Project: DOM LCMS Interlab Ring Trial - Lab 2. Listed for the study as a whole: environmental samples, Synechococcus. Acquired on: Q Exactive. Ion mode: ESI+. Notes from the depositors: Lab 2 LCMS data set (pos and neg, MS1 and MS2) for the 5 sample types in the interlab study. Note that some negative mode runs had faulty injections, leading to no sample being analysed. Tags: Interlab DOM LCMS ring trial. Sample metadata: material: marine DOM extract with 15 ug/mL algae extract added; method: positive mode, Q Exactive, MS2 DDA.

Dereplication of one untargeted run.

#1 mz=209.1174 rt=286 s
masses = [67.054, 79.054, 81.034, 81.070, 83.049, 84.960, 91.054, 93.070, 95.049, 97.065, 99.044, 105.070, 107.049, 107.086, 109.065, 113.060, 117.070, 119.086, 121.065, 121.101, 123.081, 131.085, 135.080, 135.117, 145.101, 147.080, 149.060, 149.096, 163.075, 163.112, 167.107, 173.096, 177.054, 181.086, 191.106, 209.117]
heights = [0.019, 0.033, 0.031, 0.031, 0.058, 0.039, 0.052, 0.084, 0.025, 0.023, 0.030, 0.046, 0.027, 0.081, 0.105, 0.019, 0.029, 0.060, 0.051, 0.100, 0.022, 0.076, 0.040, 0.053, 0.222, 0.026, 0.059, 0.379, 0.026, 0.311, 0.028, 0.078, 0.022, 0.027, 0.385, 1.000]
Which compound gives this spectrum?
The ion is C12H17O3+. (p = 1.00).
Peak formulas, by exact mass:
- 67.054 = C5H7+
- 79.054 = C6H7+
- 81.034 = C5H5O+
- 81.070 = C6H9+
- 83.049 = C5H7O+
- 91.054 = C7H7+
- 93.070 = C7H9+
- 95.049 = C6H7O+
- 97.065 = C6H9O+
- 99.044 = C5H7O2+
- 105.070 = C8H9+
- 107.049 = C7H7O+
- 107.086 = C8H11+
- 109.065 = C7H9O+
- 113.060 = C6H9O2+ (C6H8O lost)
- 117.070 = C9H9+ (C3H8O3 lost)
- 119.086 = C9H11+ (C3H6O3 lost)
- 121.065 = C8H9O+ (C4H8O2 lost)
- 131.085 = C10H11+ (C2H6O3 lost)
- 135.080 = C9H11O+ (C3H6O2 lost)
- 135.117 = C10H15+ (C2H2O3 lost)
- 145.101 = C11H13+ (CH2O2 + H2O lost)
- 147.080 = C10H11O+ (C2H6O2 lost)
- 149.060 = C9H9O2+ (C3H8O lost)
- 149.096 = C10H13O+ (C2H4O2 lost)
- 163.075 = C10H11O2+ (C2H6O lost)
- 163.112 = C11H15O+ (CH2O2 lost)
- 167.107 = C10H15O2+ (C2H2O lost)
- 173.096 = C12H13O+ (2 H2O lost)
- 181.086 = C10H13O3+ (C2H4 lost)
- 191.106 = C12H15O2+ (H2O lost)
- 209.117 = C12H17O3+ precursor

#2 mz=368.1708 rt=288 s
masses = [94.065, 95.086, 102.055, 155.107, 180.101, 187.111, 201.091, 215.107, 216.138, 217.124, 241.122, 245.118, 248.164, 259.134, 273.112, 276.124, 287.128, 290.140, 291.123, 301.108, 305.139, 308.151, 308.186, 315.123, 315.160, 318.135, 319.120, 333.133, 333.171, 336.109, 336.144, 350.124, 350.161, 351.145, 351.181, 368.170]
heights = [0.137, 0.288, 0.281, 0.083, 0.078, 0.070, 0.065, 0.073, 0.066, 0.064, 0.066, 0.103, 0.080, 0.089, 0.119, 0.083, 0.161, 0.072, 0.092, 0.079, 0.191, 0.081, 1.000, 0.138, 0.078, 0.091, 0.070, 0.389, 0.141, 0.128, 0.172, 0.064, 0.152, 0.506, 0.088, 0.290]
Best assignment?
The ion is C18H26NO7+. (p = 1.00).
Peak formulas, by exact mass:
- 95.086 = C7H11+
- 155.107 = C9H15O2+
- 180.101 = C10H14NO2+
- 201.091 = C13H13O2+
- 215.107 = C14H15O2+
- 216.138 = C14H18NO+
- 217.124 = C14H17O2+
- 241.122 = C16H17O2+
- 245.118 = C15H17O3+
- 248.164 = C15H22NO2+
- 259.134 = C16H19O3+
- 273.112 = C16H17O4+ (C2H9NO3 lost)
- 276.124 = C15H18NO4+ (C3H8O3 lost)
- 287.128 = C17H19O4+ (CH7NO3 lost)
- 290.140 = C16H20NO4+ (C2H6O3 lost)
- 291.123 = C16H19O5+ (C2H7NO2 lost)
- 301.108 = C17H17O5+ (CH9NO2 lost)
- 305.139 = C17H21O5+ (CH5NO2 lost)
- 308.151 = C16H22NO5+ (C2H4O2 lost)
- 315.123 = C18H19O5+ (2 H2O + NH3 lost)
- 318.135 = C17H20NO5+ (CH6O2 lost)
- 333.133 = C18H21O6+ (H2O + NH3 lost)
- 336.144 = C17H22NO6+ (CH4O lost)
- 350.161 = C18H24NO6+ (H2O lost)
- 351.145 = C18H23O7+ (NH3 lost)
- 368.170 = C18H26NO7+ precursor

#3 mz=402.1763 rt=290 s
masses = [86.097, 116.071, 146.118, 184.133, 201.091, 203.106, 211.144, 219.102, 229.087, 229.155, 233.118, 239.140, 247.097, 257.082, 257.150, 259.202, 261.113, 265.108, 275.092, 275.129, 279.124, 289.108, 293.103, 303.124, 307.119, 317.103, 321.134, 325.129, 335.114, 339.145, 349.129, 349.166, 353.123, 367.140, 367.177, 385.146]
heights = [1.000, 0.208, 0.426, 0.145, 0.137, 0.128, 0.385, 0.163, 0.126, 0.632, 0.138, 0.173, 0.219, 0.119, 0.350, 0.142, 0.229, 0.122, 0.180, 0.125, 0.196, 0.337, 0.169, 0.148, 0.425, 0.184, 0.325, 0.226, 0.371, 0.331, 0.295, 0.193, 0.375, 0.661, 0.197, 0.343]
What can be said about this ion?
The ion is C18H28NO9+. (p = 0.99).
Peak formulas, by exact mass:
- 184.133 = C10H18NO2+
- 201.091 = C13H13O2+
- 203.106 = C13H15O2+
- 219.102 = C13H15O3+
- 233.118 = C14H17O3+
- 257.082 = C15H13O4+
- 261.113 = C15H17O4+
- 265.108 = C14H17O5+
- 275.092 = C15H15O5+
- 275.129 = C16H19O4+
- 279.124 = C15H19O5+
- 289.108 = C16H17O5+
- 293.103 = C15H17O6+
- 303.124 = C17H19O5+ (CH9NO4 lost)
- 307.119 = C16H19O6+ (C2H9NO3 lost)
- 317.103 = C17H17O6+ (CH11NO3 lost)
- 321.134 = C17H21O6+ (CH7NO3 lost)
- 325.129 = C16H21O7+ (C2H7NO2 lost)
- 335.114 = C17H19O7+ (CH9NO2 lost)
- 339.145 = C17H23O7+ (CH5NO2 lost)
- 349.129 = C18H21O7+ (2 H2O + NH3 lost)
- 353.123 = C17H21O8+ (CH7NO lost)
- 367.140 = C18H23O8+ (H2O + NH3 lost)
